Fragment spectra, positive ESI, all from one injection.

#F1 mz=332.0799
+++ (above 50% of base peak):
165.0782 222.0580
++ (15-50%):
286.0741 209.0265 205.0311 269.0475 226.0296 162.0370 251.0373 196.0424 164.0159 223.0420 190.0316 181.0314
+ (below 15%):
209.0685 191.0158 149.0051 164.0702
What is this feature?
C13H18NO7S+; most likely C13H17NO7S as [M+H]+. No structure assigned. Likely class: Carboxylic acids and derivatives. Estimated probability 0.93. Retention time: 278 s.
Structure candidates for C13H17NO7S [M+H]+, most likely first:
  COc1cc(CC(N)C(=O)O)cc(SCC(O)C(=O)O)c1O (in silico) (12%)
  COc1c(O)cc(CC(N)C(=O)O)cc1SCC(O)C(=O)O (in silico) (6%)
  none of these (82%)

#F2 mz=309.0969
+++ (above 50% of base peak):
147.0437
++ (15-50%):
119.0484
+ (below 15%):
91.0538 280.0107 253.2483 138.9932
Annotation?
The ion is C15H17O7+. Likely class: Cinnamic acids and derivatives. Estimated probability 1.00. Retention time: 348 s.

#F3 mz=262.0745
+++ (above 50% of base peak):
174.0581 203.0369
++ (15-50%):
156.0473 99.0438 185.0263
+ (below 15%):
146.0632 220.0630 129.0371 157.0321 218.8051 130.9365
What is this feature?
C10H16NO5S+; most likely C10H15NO5S as [M+H]+. No structure assigned. Estimated probability 0.98. Retention time: 225 s.

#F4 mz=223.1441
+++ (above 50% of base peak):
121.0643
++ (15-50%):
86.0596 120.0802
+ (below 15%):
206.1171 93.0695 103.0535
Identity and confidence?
Fragments: 121.0643 C8H9O+, 86.0596 C4H8NO+. The ion is C12H19N2O2+. Estimated probability 1.00. Retention time: 252 s.

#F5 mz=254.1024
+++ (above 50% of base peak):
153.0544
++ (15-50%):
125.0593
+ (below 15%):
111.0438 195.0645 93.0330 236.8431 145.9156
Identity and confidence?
Fragments: 153.0544 C8H9O3+, 125.0593 C7H9O2+, 111.0438 C6H7O2+. The ion is C12H16NO5+. Estimated probability 1.00. Retention time: 176 s.

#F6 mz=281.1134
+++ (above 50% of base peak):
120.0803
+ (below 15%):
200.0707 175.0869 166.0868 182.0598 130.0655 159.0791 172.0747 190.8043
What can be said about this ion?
[M+H]+ of C13H16N2O5: Asp-Phe, NC(CC(=O)O)C(=O)NC(Cc1ccccc1)C(=O)O, or an isomer much like it. Estimated probability 0.97. Retention time: 369 s.
Structure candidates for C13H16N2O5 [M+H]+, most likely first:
  Asp-Phe, NC(CC(=O)O)C(=O)NC(Cc1ccccc1)C(=O)O (97%)
  none of these (3%)

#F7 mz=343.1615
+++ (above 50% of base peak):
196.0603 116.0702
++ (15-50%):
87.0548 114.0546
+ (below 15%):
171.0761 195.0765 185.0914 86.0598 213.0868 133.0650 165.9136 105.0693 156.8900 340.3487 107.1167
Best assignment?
C14H23N4O6+; most likely C14H22N4O6 as [M+H]+. No structure assigned. Estimated probability 0.99. Retention time: 117 s.
Structure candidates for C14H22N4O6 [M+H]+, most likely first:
  CC(=O)NC(C)C(=O)NC(CC(N)=O)C(=O)N1CCCC1C(=O)O (in silico) (20%)
  none of these (80%)

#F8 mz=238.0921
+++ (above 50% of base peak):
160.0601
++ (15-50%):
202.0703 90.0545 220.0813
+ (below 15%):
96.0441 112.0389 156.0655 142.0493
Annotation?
Fragments: 220.0813 C8H14NO6+, 202.0703 C8H12NO5+, 160.0601 C6H10NO4+, 112.0389 C5H6NO2+, 96.0441 C5H6NO+, 90.0545 C3H8NO2+. C8H16NO7+; most likely C8H15NO7 as [M+H]+. No structure assigned. Estimated probability 0.97. Retention time: 157 s.
Structure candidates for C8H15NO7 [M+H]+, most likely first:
  O=C(O)CC(NCC(O)C(O)CO)C(=O)O (13%)
  none of these (87%)

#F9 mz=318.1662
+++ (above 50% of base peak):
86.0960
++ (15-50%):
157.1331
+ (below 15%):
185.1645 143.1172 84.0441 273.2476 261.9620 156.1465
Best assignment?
C13H24N3O6+; most likely C13H23N3O6 as [M+H]+. No structure assigned. Estimated probability 0.94. Retention time: 199 s.

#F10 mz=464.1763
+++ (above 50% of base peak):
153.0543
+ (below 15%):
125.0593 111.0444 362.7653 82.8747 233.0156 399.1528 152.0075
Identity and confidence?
Peaks explained: 153.0543 C8H9O3+, 125.0593 C7H9O2+, 111.0444 C6H7O2+. C19H30NO12+; most likely C19H26O12 as [M+NH4]+. No structure assigned. Likely class: Organooxygen compounds. Estimated probability 0.99. Retention time: 357 s.
Structure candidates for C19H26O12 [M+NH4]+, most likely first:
  COc1cc(C=O)ccc1OC1OC(COC2OCC(O)C(O)C2O)C(O)C(O)C1O (in silico) (15%)
  Bretschneideroside a, COc1cc(C=O)ccc1OC1OC(COC2OCC(O)(CO)C2O)C(O)C(O)C1O (6%)
  none of these (79%)

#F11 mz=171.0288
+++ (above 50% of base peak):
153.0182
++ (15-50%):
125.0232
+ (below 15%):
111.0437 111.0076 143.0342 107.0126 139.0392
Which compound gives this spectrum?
C7H7O5+; most likely C7H6O5 as [M+H]+. No structure assigned. Estimated probability 0.96. Retention time: 195 s.

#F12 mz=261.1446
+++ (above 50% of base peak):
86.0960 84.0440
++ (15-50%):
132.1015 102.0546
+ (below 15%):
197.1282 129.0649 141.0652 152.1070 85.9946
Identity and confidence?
Main product ions: 86.0960 C5H12N+, 84.0440 C4H6NO+. C11H21N2O5+; most likely C11H20N2O5 as [M+H]+. No structure assigned. Likely class: Carboxylic acids and derivatives. Estimated probability 1.00. Retention time: 281 s.
Structure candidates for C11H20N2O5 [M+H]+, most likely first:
  Glu-Leu, CC(C)CC(NC(=O)C(N)CCC(=O)O)C(=O)O (50%)
  glutamylisoleucine, CCC(C)C(NC(=O)C(N)CCC(=O)O)C(=O)O (4%)
  none of these (46%)

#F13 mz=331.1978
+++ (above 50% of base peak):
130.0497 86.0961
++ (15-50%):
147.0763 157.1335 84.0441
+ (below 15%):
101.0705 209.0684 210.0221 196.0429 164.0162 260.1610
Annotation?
Fragment formulas: 157.1335 C8H17N2O+, 147.0763 C5H11N2O3+, 130.0497 C5H8NO3+, 101.0705 C4H9N2O+, 86.0961 C5H12N+, 84.0441 C4H6NO+. C14H27N4O5+; most likely C14H26N4O5 as [M+H]+. No structure assigned. Likely class: Polypeptides. Estimated probability 0.97. Retention time: 171 s.
Structure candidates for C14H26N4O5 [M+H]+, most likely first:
  Ala-Leu-Gln, CC(C)CC(NC(=O)C(C)N)C(=O)NC(CCC(N)=O)C(=O)O (25%)
  Ala-Ile-Gln, CCC(C)C(NC(=O)C(C)N)C(=O)NC(CCC(N)=O)C(=O)O (11%)
  none of these (64%)

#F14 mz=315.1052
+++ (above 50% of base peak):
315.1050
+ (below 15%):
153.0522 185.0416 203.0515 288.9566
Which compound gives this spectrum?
Fragments: 203.0515 C6H12NaO6+, 185.0416 C6H10NaO5+, 153.0522 C6H10NaO3+. C12H20NaO8+; most likely C12H20O8 as [M+Na]+. No structure assigned. Estimated probability 0.98. Retention time: 265 s.

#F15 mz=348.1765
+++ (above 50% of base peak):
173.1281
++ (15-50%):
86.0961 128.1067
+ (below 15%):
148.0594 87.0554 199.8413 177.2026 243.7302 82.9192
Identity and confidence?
C14H26N3O7+; most likely C14H25N3O7 as [M+H]+. No structure assigned. Estimated probability 0.98. Retention time: 188 s.
Structure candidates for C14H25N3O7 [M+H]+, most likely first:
  Ser-Leu-Glu, CC(C)CC(NC(=O)C(N)CO)C(=O)NC(CCC(=O)O)C(=O)O (6%)
  Ser-Ile-Glu, CCC(C)C(NC(=O)C(N)CO)C(=O)NC(CCC(=O)O)C(=O)O (4%)
  none of these (90%)

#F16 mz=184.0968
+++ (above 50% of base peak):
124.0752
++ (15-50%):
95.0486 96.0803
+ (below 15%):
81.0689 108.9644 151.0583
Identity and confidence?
The ion is C9H14NO3+. May be an in-source fragment. Estimated probability 1.00. Retention time: 235 s.

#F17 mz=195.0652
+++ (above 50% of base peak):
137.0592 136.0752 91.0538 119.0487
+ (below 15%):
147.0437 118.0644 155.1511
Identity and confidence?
Fragments: 137.0592 C8H9O2+, 91.0538 C7H7+. The ion is C10H11O4+. Estimated probability 1.00. Retention time: 246 s.

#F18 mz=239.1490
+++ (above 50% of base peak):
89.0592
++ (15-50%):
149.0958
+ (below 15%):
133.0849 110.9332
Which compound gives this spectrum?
C10H23O6+; most likely C10H22O6 as [M+H]+. No structure assigned. Estimated probability 0.90. Retention time: 291 s.
Structure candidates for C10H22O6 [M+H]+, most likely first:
  pentaethylene glycol, OCCOCCOCCOCCOCCO (47%)
  none of these (53%)

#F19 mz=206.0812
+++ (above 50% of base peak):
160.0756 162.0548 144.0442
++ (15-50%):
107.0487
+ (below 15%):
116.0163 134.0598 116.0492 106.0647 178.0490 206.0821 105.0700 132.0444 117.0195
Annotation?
Fragments: 162.0548 C9H8NO2+, 160.0756 C10H10NO+. C11H12NO3+; most likely C11H11NO3 as [M+H]+. No structure assigned. Estimated probability 0.91. Retention time: 187 s.

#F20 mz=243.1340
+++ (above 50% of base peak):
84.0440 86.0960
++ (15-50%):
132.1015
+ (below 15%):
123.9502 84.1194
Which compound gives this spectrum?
The ion is C11H19N2O4+. Estimated probability 1.00. Retention time: 278 s.

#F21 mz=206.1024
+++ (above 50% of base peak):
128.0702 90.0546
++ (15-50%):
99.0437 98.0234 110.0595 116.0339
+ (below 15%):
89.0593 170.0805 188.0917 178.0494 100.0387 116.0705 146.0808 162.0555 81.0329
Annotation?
The ion is C8H16NO5+. Estimated probability 1.00. Retention time: 174 s.

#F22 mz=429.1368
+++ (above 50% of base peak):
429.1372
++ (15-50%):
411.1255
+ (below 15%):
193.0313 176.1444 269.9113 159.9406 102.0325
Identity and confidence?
C17H26NaO11+; most likely C17H26O11 as [M+Na]+. No structure assigned. Another ion of the same compound would help confirm this. Estimated probability 0.92. Retention time: 171 s.

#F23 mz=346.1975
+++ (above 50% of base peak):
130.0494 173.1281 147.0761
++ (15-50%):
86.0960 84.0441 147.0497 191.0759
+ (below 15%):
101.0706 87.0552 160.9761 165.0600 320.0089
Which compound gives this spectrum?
Peaks explained: 173.1281 C8H17N2O2+, 147.0761 C5H11N2O3+, 130.0494 C5H8NO3+, 101.0706 C4H9N2O+, 86.0960 C5H12N+, 84.0441 C4H6NO+. C15H28N3O6+; most likely C15H27N3O6 as [M+H]+. No structure assigned. Likely class: Carboxylic acids and derivatives. Estimated probability 0.97. Retention time: 169 s.

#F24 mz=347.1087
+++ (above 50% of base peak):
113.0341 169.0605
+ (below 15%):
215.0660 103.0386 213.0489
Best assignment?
Peaks explained: 215.0660 C8H11N2O5+, 169.0605 C7H9N2O3+, 113.0341 C4H5N2O2+, 103.0386 C4H7O3+. C13H19N2O9+; most likely C13H18N2O9 as [M+H]+. No structure assigned. Likely class: Pyrimidine nucleosides. Estimated probability 0.95. Retention time: 176 s.

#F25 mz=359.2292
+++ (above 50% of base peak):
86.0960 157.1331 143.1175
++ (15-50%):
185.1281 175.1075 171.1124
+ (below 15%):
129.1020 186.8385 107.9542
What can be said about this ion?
C16H31N4O5+; most likely C16H30N4O5 as [M+H]+. No structure assigned. Estimated probability 1.00. Retention time: 340 s.

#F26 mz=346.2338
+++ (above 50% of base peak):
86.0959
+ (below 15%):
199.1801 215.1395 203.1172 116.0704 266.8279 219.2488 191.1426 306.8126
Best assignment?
Peaks explained: 199.1801 C11H23N2O+, 86.0959 C5H12N+. C16H32N3O5+; most likely C16H31N3O5 as [M+H]+. No structure assigned. Estimated probability 0.98. Retention time: 358 s.

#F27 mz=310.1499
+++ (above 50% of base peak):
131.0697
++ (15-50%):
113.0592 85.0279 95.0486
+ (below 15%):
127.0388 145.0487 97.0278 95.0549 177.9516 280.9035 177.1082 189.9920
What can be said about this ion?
C12H24NO8+; most likely C12H20O8 as [M+NH4]+. No structure assigned. Estimated probability 0.97. Retention time: 243 s.

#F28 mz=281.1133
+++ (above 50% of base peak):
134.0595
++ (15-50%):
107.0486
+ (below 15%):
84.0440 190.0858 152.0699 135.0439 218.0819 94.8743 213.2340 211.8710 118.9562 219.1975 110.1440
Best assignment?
Peaks explained: 190.0858 C11H12NO2+, 134.0595 C8H8NO+, 107.0486 C7H7O+, 84.0440 C4H6NO+. C13H17N2O5+; most likely C13H16N2O5 as [M+H]+. No structure assigned. Likely class: Carboxylic acids and derivatives. Estimated probability 0.96. Retention time: 204 s.
Structure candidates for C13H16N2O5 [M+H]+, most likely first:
  NC(CCC(=O)NCc1ccc(C(=O)O)cc1)C(=O)O (20%)
  NC(CCC(=O)NCC(=O)c1ccc(O)cc1)C(=O)O (in silico) (13%)
  2-[[4-(aminomethyl)benzoyl]amino]pentanedioic acid, NCc1ccc(C(=O)NC(CCC(=O)O)C(=O)O)cc1 (4%)
  none of these (63%)

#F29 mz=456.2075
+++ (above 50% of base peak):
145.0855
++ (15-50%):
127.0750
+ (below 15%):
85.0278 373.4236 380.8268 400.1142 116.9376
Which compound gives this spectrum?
C18H34NO12+; most likely C18H30O12 as [M+NH4]+. No structure assigned. Estimated probability 0.98. Retention time: 355 s.

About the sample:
Acquired on: Orbitrap Fusion
Run type: pooled QC
Method: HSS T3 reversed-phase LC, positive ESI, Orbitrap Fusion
Study: Sorghum Root Metabolomics
Keywords: Sorghum, root, plant
